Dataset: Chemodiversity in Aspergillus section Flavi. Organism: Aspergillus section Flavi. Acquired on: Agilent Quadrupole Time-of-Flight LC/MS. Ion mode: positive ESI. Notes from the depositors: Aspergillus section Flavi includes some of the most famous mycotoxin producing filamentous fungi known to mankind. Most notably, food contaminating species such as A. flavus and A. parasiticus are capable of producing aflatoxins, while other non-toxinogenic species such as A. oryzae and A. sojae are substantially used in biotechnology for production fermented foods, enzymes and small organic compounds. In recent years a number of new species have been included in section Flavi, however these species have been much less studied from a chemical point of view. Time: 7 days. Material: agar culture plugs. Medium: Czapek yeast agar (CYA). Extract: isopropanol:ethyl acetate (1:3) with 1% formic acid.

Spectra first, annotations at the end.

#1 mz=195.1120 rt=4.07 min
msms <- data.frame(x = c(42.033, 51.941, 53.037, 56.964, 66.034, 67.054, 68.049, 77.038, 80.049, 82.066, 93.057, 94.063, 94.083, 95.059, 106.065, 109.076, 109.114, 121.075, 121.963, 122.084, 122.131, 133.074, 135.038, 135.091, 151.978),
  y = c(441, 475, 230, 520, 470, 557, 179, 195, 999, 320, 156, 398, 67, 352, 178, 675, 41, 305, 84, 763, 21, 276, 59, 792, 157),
  ann = c("C2H4N+ (C8H11NO2 lost)", NA, NA, NA, "C4H4N+ (C6H11NO2 lost)", "C5H7+ (C5H8N2O2 lost)", "C4H6N+ (C6H9NO2 lost)", "C6H5+ (C4H10N2O2 lost)", "C5H6N+ (C5H9NO2 lost)", NA, "C6H7N+•", NA, NA, "C5H7N2+ (C5H8O2 lost)", "C7H8N+ (C3H7NO2 lost)", "C6H9N2+ (C4H6O2 lost)", NA, "C7H9N2+ (C3H6O2 lost)", NA, "C7H10N2+•", NA, NA, NA, "C8H11N2+ (C2H4O2 lost)", NA))
#2 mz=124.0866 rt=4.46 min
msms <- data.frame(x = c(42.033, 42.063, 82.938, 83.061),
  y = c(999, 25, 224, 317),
  ann = c("C2H4N+ (C4H6N2 lost)", NA, NA, "C4H7N2+ (C2H3N lost)"))
#3 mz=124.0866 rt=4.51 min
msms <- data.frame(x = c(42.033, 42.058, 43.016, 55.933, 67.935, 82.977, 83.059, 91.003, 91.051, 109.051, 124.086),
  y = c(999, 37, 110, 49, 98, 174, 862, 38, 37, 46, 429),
  ann = c("C2H4N+ (C4H6N2 lost)", NA, NA, NA, NA, NA, "C4H7N2+ (C2H3N lost)", NA, NA, NA, "C6H10N3+ precursor"))
#4 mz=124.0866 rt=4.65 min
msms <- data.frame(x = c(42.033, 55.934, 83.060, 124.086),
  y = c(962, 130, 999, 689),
  ann = c("C2H4N+ (C4H6N2 lost)", NA, "C4H7N2+ (C2H3N lost)", "C6H10N3+ precursor"))
#5 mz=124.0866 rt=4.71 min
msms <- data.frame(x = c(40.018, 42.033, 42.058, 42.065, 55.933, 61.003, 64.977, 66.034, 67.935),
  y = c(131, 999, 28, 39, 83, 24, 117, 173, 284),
  ann = c("C2H2N+ (C4H8N2 lost)", "C2H4N+ (C4H6N2 lost)", NA, NA, NA, NA, NA, "C4H4N+ (C2H6N2 lost)", NA))
#6 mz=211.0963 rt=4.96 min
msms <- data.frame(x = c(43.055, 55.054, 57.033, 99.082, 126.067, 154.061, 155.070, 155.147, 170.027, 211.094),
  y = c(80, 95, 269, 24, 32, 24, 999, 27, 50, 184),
  ann = c("C3H7+ (C8H8O4 lost)", "C4H7+ (C7H8O4 lost)", "C3H5O+ (C8H10O3 lost)", NA, NA, NA, "C8H11O3+ (C3H4O lost)", NA, NA, "C11H15O4+ precursor"))
#7 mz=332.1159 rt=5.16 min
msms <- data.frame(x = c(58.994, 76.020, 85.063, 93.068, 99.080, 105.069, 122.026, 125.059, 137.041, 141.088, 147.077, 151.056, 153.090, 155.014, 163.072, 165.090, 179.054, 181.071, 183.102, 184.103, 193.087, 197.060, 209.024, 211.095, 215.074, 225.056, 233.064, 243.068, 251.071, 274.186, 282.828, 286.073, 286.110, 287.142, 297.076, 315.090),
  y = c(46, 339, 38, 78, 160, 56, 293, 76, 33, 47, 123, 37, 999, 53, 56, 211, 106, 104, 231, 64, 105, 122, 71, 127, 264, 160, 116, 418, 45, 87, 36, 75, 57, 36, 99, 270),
  ann = c(NA, "C2H6NS+", NA, NA, "C6H11O+", NA, "C3H8NO2S+", "C7H9O2+", NA, NA, NA, NA, "C9H13O2+ (C5H9NO4S lost)", NA, NA, "C10H13O2+ (C4H9NO4S lost)", "C6H11O6+ (C8H11NS lost)", NA, NA, NA, NA, "C13H9O2+ (CH13NO4S lost)", NA, "C11H15O4+ (C3H7NO2S lost)", "C10H15O3S+ (C4H7NO3 lost)", "C11H13O3S+ (C3H9NO3 lost)", NA, "C11H15O4S+ (C3H7NO2 lost)", NA, NA, NA, "C12H16NO5S+ (C2H6O lost)", "C13H20NO4S+ (CH2O2 lost)", NA, NA, "C14H19O6S+ (NH3 lost)"))
#8 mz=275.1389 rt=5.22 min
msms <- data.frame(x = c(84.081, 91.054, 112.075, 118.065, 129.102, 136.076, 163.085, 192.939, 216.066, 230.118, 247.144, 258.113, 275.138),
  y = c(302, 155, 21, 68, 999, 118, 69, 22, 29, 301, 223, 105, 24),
  ann = c("C5H10N+ (C10H9NO3 lost)", "C7H7+ (C8H12N2O3 lost)", NA, "C8H8N+ (C7H11NO3 lost)", "C6H13N2O+ (C9H6O2 lost)", "C8H10NO+ (C7H9NO2 lost)", "C9H11N2O+ (C6H8O2 lost)", NA, NA, "C14H16NO2+ (CH3NO lost)", "C14H19N2O2+ (CO lost)", "C15H16NO3+ (NH3 lost)", "C15H19N2O3+ precursor"))
#9 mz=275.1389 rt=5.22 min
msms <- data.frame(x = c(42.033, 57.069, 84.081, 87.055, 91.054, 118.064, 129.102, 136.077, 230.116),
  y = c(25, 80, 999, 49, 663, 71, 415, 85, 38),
  ann = c(NA, "C4H9+", "C5H10N+ (C10H9NO3 lost)", "C3H7N2O+ (C12H12O2 lost)", "C7H7+ (C8H12N2O3 lost)", "C8H8N+ (C7H11NO3 lost)", "C6H13N2O+ (C9H6O2 lost)", NA, NA))
#10 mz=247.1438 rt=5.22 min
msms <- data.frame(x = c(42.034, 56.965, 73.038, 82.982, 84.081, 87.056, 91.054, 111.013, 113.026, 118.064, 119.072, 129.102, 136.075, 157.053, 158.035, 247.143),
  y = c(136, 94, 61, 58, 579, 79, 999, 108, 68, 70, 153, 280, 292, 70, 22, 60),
  ann = c("C2H4N+", NA, NA, NA, "C5H10N+ (C9H9NO2 lost)", "C3H7N2O+ (C11H12O lost)", "C7H7+ (C7H12N2O2 lost)", NA, NA, NA, "C8H9N+•", "C6H13N2O+ (C8H6O lost)", "C8H10NO+ (C6H9NO lost)", NA, NA, "C14H19N2O2+ precursor"))
#11 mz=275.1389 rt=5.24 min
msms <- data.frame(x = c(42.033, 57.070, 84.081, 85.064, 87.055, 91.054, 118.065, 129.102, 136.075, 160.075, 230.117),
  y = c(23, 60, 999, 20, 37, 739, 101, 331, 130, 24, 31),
  ann = c(NA, "C4H9+", "C5H10N+ (C10H9NO3 lost)", NA, NA, "C7H7+ (C8H12N2O3 lost)", "C8H8N+ (C7H11NO3 lost)", "C6H13N2O+ (C9H6O2 lost)", "C8H10NO+ (C7H9NO2 lost)", NA, NA))
#12 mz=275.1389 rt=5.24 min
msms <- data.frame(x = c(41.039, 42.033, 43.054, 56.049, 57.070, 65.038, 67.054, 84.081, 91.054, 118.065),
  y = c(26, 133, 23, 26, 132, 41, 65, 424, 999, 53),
  ann = c(NA, "C2H4N+", NA, NA, "C4H9+", "C5H5+", "C5H7+", "C5H10N+ (C10H9NO3 lost)", "C7H7+ (C8H12N2O3 lost)", "C8H8N+ (C7H11NO3 lost)"))
#13 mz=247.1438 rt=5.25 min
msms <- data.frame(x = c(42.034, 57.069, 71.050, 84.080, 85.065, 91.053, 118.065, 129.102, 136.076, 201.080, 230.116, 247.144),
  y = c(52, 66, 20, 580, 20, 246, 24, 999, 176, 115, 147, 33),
  ann = c("C2H4N+", "C4H9+ (C10H10N2O2 lost)", NA, "C5H10N+ (C9H9NO2 lost)", NA, "C7H7+ (C7H12N2O2 lost)", NA, "C6H13N2O+ (C8H6O lost)", "C8H10NO+ (C6H9NO lost)", NA, "C14H16NO2+ (NH3 lost)", "C14H19N2O2+ precursor"))
#14 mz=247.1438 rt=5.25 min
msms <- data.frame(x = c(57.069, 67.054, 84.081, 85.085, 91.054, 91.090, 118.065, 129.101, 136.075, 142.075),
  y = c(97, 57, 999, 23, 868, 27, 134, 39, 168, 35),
  ann = c("C4H9+ (C10H10N2O2 lost)", "C5H7+ (C9H12N2O2 lost)", "C5H10N+ (C9H9NO2 lost)", NA, "C7H7+ (C7H12N2O2 lost)", NA, "C8H8N+ (C6H11NO2 lost)", NA, "C8H10NO+ (C6H9NO lost)", NA))
#15 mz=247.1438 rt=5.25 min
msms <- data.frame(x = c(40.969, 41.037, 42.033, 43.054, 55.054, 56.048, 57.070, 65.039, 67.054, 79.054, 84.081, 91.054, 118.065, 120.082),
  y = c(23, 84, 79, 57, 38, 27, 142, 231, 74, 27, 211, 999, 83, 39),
  ann = c(NA, NA, "C2H4N+", "C3H7+", NA, NA, "C4H9+ (C10H10N2O2 lost)", "C5H5+ (C9H14N2O2 lost)", "C5H7+ (C9H12N2O2 lost)", NA, "C5H10N+ (C9H9NO2 lost)", "C7H7+ (C7H12N2O2 lost)", "C8H8N+ (C6H11NO2 lost)", NA))
#16 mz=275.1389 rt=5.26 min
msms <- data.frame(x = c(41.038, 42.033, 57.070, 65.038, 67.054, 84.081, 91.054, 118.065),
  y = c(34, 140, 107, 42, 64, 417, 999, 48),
  ann = c(NA, "C2H4N+", "C4H9+", "C5H5+", "C5H7+", "C5H10N+ (C10H9NO3 lost)", "C7H7+ (C8H12N2O3 lost)", "C8H8N+ (C7H11NO3 lost)"))
#17 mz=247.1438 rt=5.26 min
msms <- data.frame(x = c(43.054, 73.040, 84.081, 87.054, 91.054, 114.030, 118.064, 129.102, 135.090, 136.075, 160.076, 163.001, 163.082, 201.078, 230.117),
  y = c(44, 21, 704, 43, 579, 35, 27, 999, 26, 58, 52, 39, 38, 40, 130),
  ann = c("C3H7+", NA, "C5H10N+ (C9H9NO2 lost)", NA, "C7H7+ (C7H12N2O2 lost)", NA, NA, "C6H13N2O+ (C8H6O lost)", NA, "C8H10NO+ (C6H9NO lost)", "C10H10NO+ (C4H9NO lost)", NA, NA, NA, "C14H16NO2+ (NH3 lost)"))
#18 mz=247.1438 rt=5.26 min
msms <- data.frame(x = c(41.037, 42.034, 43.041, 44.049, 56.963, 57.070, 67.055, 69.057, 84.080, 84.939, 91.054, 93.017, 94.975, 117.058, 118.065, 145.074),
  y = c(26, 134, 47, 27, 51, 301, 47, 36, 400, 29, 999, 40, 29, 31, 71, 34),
  ann = c(NA, "C2H4N+", NA, NA, NA, "C4H9+ (C10H10N2O2 lost)", "C5H7+ (C9H12N2O2 lost)", NA, "C5H10N+ (C9H9NO2 lost)", NA, "C7H7+ (C7H12N2O2 lost)", NA, NA, NA, "C8H8N+ (C6H11NO2 lost)", NA))

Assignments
1 (195.1120): Ion formula C10H15N2O2+; adduct and structure open.
2 (124.0866): Ion formula C6H10N3+; adduct and structure open. Class: Organonitrogen compounds.
3 (124.0866): Ion formula C6H10N3+; adduct and structure open. (p = 1.00)
4 (124.0866): Ion formula C6H10N3+; adduct and structure open. Class: Organonitrogen compounds. (p = 1.00)
5 (124.0866): Ion C6H10N3+, likely [M+H]+ of C6H9N3; structure open.
Chance of each structure for C6H9N3 [M+H]+: 2,4,6-trimethyl-1,3,5-triazine, Cc1nc(C)nc(C)n1, p=0.18; 2-amino-4,6-dimethylpyrimidine, Cc1cc(C)nc(N)n1, p=0.05; Cyanomethine, Cc1cc(N)nc(C)n1, p=0.04; none of these, p=0.73
6 (211.0963): Ion formula C11H15O4+; adduct and structure open. (p = 0.95).
Chance of each structure for C11H14O4 [M+H]+: Propiosyringone, CCC(=O)c1cc(OC)c(O)c(OC)c1, p=0.08; (6-ethyl-2-methyl-4-oxopyran-3-yl) propanoate, CCC(=O)Oc1c(C)oc(CC)cc1=O, p=0.04; none of these, p=0.88
7 (332.1159): Ion C14H22NO6S+, likely [M+H]+ of C14H21NO6S; structure open. Class: Carboxylic acids and derivatives.
8 (275.1389): Best ion formula, uncertain: C15H19N2O3+. (p = 0.58)
9 (275.1389): Best ion formula, uncertain: C15H19N2O3+. (p = 0.59)
10 (247.1438): Ion formula C14H19N2O2+; adduct and structure open. Class: Carboxylic acids and derivatives.
11 (275.1389): Best ion formula, uncertain: C15H19N2O3+.
12 (275.1389): Best ion formula, uncertain: C15H19N2O3+.
13 (247.1438): Ion formula C14H19N2O2+; adduct and structure open. Class: Carboxylic acids and derivatives. (p = 1.00) Possibly an in-source product of 8.
14 (247.1438): Ion formula C14H19N2O2+; adduct and structure open.
15 (247.1438): Ion formula C14H19N2O2+; adduct and structure open. (p = 0.99)
16 (275.1389): Best ion formula, uncertain: C15H19N2O3+. (p = 0.51)
17 (247.1438): Ion formula C14H19N2O2+; adduct and structure open. Class: Carboxylic acids and derivatives.
18 (247.1438): Ion formula C14H19N2O2+; adduct and structure open.
